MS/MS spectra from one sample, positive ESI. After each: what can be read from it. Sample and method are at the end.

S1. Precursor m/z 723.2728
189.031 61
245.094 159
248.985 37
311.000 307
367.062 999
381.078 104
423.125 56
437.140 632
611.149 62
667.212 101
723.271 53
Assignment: Peaks explained: 667.212 C26H40N2O16P+, 611.149 C22H32N2O16P+, 245.094 C11H18O4P+. Level 4: C30H48N2O16P+. Elutes at 7.3 min.

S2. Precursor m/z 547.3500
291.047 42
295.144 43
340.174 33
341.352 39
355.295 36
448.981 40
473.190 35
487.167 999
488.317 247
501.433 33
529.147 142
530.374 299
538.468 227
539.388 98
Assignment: No confident match or formula. Elutes at 6.1 min.

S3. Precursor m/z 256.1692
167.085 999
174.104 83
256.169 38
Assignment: Composition C17H22NO+; not identified further. Elutes at 3.7 min.

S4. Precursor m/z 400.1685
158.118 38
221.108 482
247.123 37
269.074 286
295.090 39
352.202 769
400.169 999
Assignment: C21H25N3O3S, seen as [M+H]+. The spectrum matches Quetiapine Sulfoxide, O=S1c2ccccc2N=C(N2CCN(CCOCCO)CC2)c2ccccc21 (MSI level 2). Elutes at 2.9 min.

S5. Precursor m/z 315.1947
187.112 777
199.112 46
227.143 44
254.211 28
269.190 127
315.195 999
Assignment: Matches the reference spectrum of 1,4a-dimethyl-9-oxo-7-propan-2-yl-3,4,10,10a-tetrahydro-2H-phenanthrene-1-carboxylic acid. Formula C20H26O3, ion [M+H]+, structure C1(C)(C(=O)O)CCCC2(C)c3ccc(C(C)C)cc3C(=O)CC12. Elutes at 3.8 min.

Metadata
Acquired on: LTQ Velos ETD
Sample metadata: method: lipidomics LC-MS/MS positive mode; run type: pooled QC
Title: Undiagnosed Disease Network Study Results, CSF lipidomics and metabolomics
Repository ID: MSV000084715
